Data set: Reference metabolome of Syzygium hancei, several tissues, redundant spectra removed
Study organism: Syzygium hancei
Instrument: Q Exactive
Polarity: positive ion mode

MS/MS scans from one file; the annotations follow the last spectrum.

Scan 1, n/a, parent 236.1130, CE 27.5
56.966 7
57.071 5 C4H9+
60.045 42 C2H6NO+
67.055 6 C5H7+
85.065 8 C5H9O+
95.050 8 C6H7O+
98.976 7
103.076 5 C5H11O2+
106.050 100 C3H8NO3+
153.018 13
155.047 12
200.092 7 C9H14NO4+ (2 H2O lost)
218.102 12 C9H16NO5+ (H2O lost)
236.113 22 C9H18NO6+ (precursor)
Scan 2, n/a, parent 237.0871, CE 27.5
72.082 3
74.024 6 C2H4NO2+
128.050 4
146.060 100 C9H8NO+ (C2H5NO3 lost)
153.018 5 C7H5O4+ (C4H8N2 lost)
237.087 6 C11H13N2O4+ (precursor)
Scan 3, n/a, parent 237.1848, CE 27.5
71.050 100 C4H7O+
81.071 13 C6H9+
89.060 28
93.070 21 C7H9+
105.071 15 C8H9+
107.086 12 C8H11+
109.102 9 C8H13+
119.086 14 C9H11+
127.112 20 C8H15O+
145.101 15
147.117 41 C11H15+ (C4H10O2 lost)
149.133 59 C11H17+ (C4H8O2 lost)
179.143 15 C12H19O+ (C3H6O lost)
219.174 49 C15H23O+ (H2O lost)
Scan 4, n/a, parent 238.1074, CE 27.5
103.055 7 C8H7+
105.070 15 C8H9+
113.035 16
118.066 7 C8H8N+
119.073 12 C8H9N+•
120.081 10 C8H10N+
124.040 21 C6H6NO2+
129.070 7 C10H9+
132.081 32 C9H10N+
146.097 77 C10H12N+ (C2H4O4 lost)
153.018 23 C7H5O4+ (C5H11N lost)
178.086 8 C10H12NO2+ (C2H4O2 lost)
192.102 100 C11H14NO2+ (CH2O2 lost)
238.108 27 C12H16NO4+ (precursor)
Scan 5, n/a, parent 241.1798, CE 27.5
55.055 27 C4H7+
57.071 100 C4H9+
67.055 52 C5H7+
69.071 18 C5H9+
71.086 96 C5H11+
79.055 29 C6H7+
81.071 64 C6H9+
93.070 41 C7H9+
95.086 29 C7H11+
107.086 21 C8H11+
121.101 47 C9H13+
135.117 18 C10H15+
141.127 44 C9H17O+
177.164 35 C13H21+ (CH2O2 + H2O lost)
Scan 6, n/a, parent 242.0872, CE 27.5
57.034 21 C3H5O+
69.948 13
73.029 12 C3H5O2+
85.029 15 C4H5O2+
87.045 13 C4H7O2+
101.024 26 C4H5O3+
115.039 43 C5H7O3+
129.018 34 C5H5O4+
143.034 22 C6H7O4+ (CH9NO4 lost)
152.071 15
157.013 44 C6H5O5+ (CH11NO3 lost)
161.044 31 C6H9O5+ (CH7NO3 lost)
189.040 100 C7H9O6+ (2 H2O + NH3 lost)
196.097 54
Scan 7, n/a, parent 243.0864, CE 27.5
55.055 16 C4H7+
57.034 16 C3H5O+
69.034 62 C4H5O+
81.034 11 C5H5O+
83.050 100 C5H7O+
85.029 25 C4H5O2+
95.050 14 C6H7O+
97.029 46 C5H5O2+
111.045 41 C6H7O2+
141.055 11 C7H9O3+
169.050 21 C8H9O4+ (C3H6O2 lost)
185.045 37 C8H9O5+ (C3H6O lost)
225.076 11 C11H13O5+ (H2O lost)
243.084 17 C11H15O6+ (precursor)
Scan 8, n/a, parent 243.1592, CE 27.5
69.034 33 C4H5O+
95.050 58 C6H7O+
95.086 35 C7H11+
97.065 64 C6H9O+
105.070 52 C8H9+
107.086 67 C8H11+
119.086 65 C9H11+
121.101 39 C9H13+
125.096 95 C8H13O+
149.096 55 C10H13O+ (C3H10O3 lost)
153.018 66
167.107 52 C10H15O2+ (C3H8O2 lost)
207.138 68 C13H19O2+ (2 H2O lost)
225.149 100 C13H21O3+ (H2O lost)
Scan 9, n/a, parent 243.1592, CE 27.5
93.070 60 C7H9+
95.050 91 C6H7O+
105.070 67 C8H9+
107.086 87 C8H11+
119.086 90 C9H11+
121.101 53 C9H13+
133.101 50 C10H13+
159.117 59 C12H15+ (CH8O4 lost)
163.112 48 C11H15O+ (C2H8O3 lost)
167.107 75 C10H15O2+ (C3H8O2 lost)
177.127 50 C12H17O+ (CH6O3 lost)
207.138 61 C13H19O2+ (2 H2O lost)
225.149 100 C13H21O3+ (H2O lost)
243.159 87 C13H23O4+ (precursor)
Scan 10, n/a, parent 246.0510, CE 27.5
124.076 14
135.056 4
144.056 11 C8H6N3+
153.018 3
172.051 91 C9H6N3O+ (C2H2O3 lost)
173.035 5 C9H5N2O2+ (C2H3NO2 lost)
190.061 4 C9H8N3O2+ (C2O2 lost)
200.046 44 C10H6N3O2+ (CH2O2 lost)
218.056 87 C10H8N3O3+ (CO lost)
246.051 100 C11H8N3O4+ (precursor)
Scan 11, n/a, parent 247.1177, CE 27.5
57.071 100 C4H9+
69.034 16 C4H5O+
81.034 15 C5H5O+
85.029 16 C4H5O2+
85.065 13 C5H9O+
91.055 3
97.029 7 C5H5O2+
103.076 6 C5H11O2+
109.029 8 C6H5O2+
127.039 10 C6H7O3+
229.108 4 C11H17O5+ (H2O lost)
229.128 3
Scan 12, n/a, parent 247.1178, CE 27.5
57.034 3
57.071 100 C4H9+
69.034 17 C4H5O+
81.034 11 C5H5O+
83.050 4 C5H7O+
85.029 18 C4H5O2+
85.066 14 C5H9O+
97.029 6 C5H5O2+
103.076 9 C5H11O2+
109.029 6 C6H5O2+
127.039 10 C6H7O3+
229.125 4
Scan 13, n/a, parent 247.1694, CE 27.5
79.055 24 C6H7+
81.071 31 C6H9+
91.055 41 C7H7+
93.071 28 C7H9+
95.086 15 C7H11+
105.070 47 C8H9+
107.050 29 C7H7O+
119.086 32 C9H11+
131.086 21 C10H11+
133.101 24 C10H13+
135.081 15 C9H11O+
145.101 27 C11H13+
171.117 15 C13H15+ (C3H8O2 lost)
247.169 100 C16H23O2+ (precursor)
Scan 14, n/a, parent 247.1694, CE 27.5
81.071 22 C6H9+
91.055 19 C7H7+
93.071 16 C7H9+
105.070 25 C8H9+
107.050 16 C7H7O+
107.086 17 C8H11+
119.086 29 C9H11+
131.086 21 C10H11+
133.101 32 C10H13+
145.101 34 C11H13+
159.117 23 C12H15+ (C4H8O2 lost)
177.092 14 C11H13O2+ (C5H10 lost)
201.164 100 C15H21+ (CH2O2 lost)
247.170 61 C16H23O2+ (precursor)
Scan 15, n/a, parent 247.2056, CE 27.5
67.055 31 C5H7+
79.055 54 C6H7+
81.071 46 C6H9+
91.055 36 C7H7+
93.070 100 C7H9+
95.086 41 C7H11+
105.070 39 C8H9+
107.086 50 C8H11+
121.101 46 C9H13+
133.101 39 C10H13+
135.117 41 C10H15+
147.117 29 C11H15+
229.195 36 C17H25+ (H2O lost)
247.206 44 C17H27O+ (precursor)
Scan 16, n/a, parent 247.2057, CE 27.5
79.055 74 C6H7+
81.071 51 C6H9+
91.055 49 C7H7+
93.070 100 C7H9+
95.086 37 C7H11+
105.070 39 C8H9+
107.086 63 C8H11+
121.101 51 C9H13+
133.101 43 C10H13+
135.117 44 C10H15+
147.117 37 C11H15+
153.055 70
229.195 42 C17H25+ (H2O lost)
247.206 49 C17H27O+ (precursor)
Scan 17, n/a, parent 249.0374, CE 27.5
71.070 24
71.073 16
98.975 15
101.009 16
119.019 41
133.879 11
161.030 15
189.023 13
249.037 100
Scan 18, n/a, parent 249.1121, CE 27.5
91.055 8 C7H7+
128.062 9 C10H8+•
129.070 19 C10H9+
131.086 16 C10H11+
141.070 10 C11H9+
144.057 11 C10H8O+•
157.065 9 C11H9O+ (C3H8O3 lost)
159.081 29 C11H11O+ (C3H6O3 lost)
170.073 9 C12H10O+•
171.080 7 C12H11O+ (C2H6O3 lost)
187.076 18 C12H11O2+ (C2H6O2 lost)
189.091 9 C12H13O2+ (C2H4O2 lost)
204.078 14 C12H12O3+•
249.112 100 C14H17O4+ (precursor)
Scan 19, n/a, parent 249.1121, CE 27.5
67.055 12 C5H7+
69.034 6 C4H5O+
79.055 7 C6H7+
81.071 15 C6H9+
109.065 9 C7H9O+
137.060 5 C8H9O2+
141.055 12 C7H9O3+
153.055 51 C8H9O3+ (C6H8O lost)
165.055 8 C9H9O3+ (C5H8O lost)
167.034 100 C8H7O4+ (C6H10 lost)
179.070 6 C10H11O3+ (C4H6O lost)
191.070 10 C11H11O3+ (C3H6O lost)
231.102 14 C14H15O3+ (H2O lost)
249.112 27 C14H17O4+ (precursor)
Scan 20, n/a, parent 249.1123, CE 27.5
81.071 6
91.055 11 C7H7+
105.070 10 C8H9+
119.086 5
128.062 5
129.070 8
131.049 6 C9H7O+
131.086 5
133.101 4
146.073 7
161.060 100 C10H9O2+ (C4H8O2 lost)
161.096 36 C11H13O+ (C3H4O3 lost)
189.091 61 C12H13O2+ (C2H4O2 lost)
249.112 6 C14H17O4+ (precursor)

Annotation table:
1 (236.1130): C9H18NO6+; most likely C9H17NO6 as [M+H]+. No structure assigned.
Ranked candidates for C9H17NO6 [M+H]+: CC(C)(CO)C(O)C(=O)NCC(O)C(=O)O (in silico) 0.09 | CC(C)(CO)C(O)C(=O)NC(CO)C(=O)O (in silico) 0.03 | not listed 0.88
2 (237.0871): Ion formula C11H13N2O4+; adduct and structure open.
Ranked candidates for C11H12N2O4 [M+H]+: 3-(3-hydroxy-2-oxo-2,3-dihydro-1H-indol-3-yl)-alanine, NC(CC1(O)C(=O)Nc2ccccc21)C(=O)O 0.34 | O=C(O)C(Cc1c[nH]c2ccc(O)cc12)NO 0.06 | Formylkynurenine, NC(CC(=O)c1ccccc1NC=O)C(=O)O 0.04 | not listed 0.56
3 (237.1848): Ion formula C15H25O2+; adduct and structure open.
4 (238.1074): C12H16NO4+; most likely C12H15NO4 as [M+H]+. No structure assigned.
Ranked candidates for C12H15NO4 [M+H]+: 1-carboxyethylphenylalanine, CC(NC(Cc1ccccc1)C(=O)O)C(=O)O 0.30 | not listed 0.70
5 (241.1798): Ion formula C14H25O3+; adduct and structure open.
Ranked candidates for C14H26O4 [M+H-H2O]+: CCCCCCCCC(=O)CCC(O)CC(=O)O (in silico) 0.09 | 6-hydroxy-4-oxotetradecanoic acid, CCCCCCCCC(O)CC(=O)CCC(=O)O 0.04 | not listed 0.87
6 (242.0872): C7H16NO8+; most likely C7H12O8 as [M+NH4]+. No structure assigned.
7 (243.0864): Ion formula C11H15O6+; adduct and structure open.
8 (243.1592): C13H23O4+; most likely C13H22O4 as [M+H]+. No structure assigned.
9 (243.1592): C13H23O4+; most likely C13H22O4 as [M+H]+. No structure assigned.
10 (246.0510): C11H8N3O4+; most likely C11H7N3O4 as [M+H]+. No structure assigned.
11 (247.1177): Ion formula C11H19O6+; adduct and structure open.
12 (247.1178): Ion formula C11H19O6+; adduct and structure open.
13 (247.1694): Ion formula C16H23O2+; adduct and structure open.
14 (247.1694): C16H23O2+; most likely C16H22O2 as [M+H]+. No structure assigned.
15 (247.2056): Ion formula C17H27O+; adduct and structure open.
16 (247.2057): Ion formula C17H27O+; adduct and structure open.
17 (249.0374): Not annotated.
18 (249.1121): Ion formula C14H17O4+; adduct and structure open.
19 (249.1121): C14H17O4+; most likely C14H16O4 as [M+H]+. No structure assigned.
Ranked candidates for C14H16O4 [M+H]+: C#CCCCCC(=O)c1c(O)cc(O)cc1OC (in silico) 0.20 | C#CCCCCC(=O)c1c(O)cc(OC)cc1O (in silico) 0.04 | not listed 0.76
20 (249.1123): Level 3: related to the [M+H-H2O]+ ion of Sinapyl alcohol, COc1cc(C=CCO)cc(OC)c1O, with +C3H4O (+56.0262 Da). That gives C14H17O4+. The scaffold is a hypothesis.
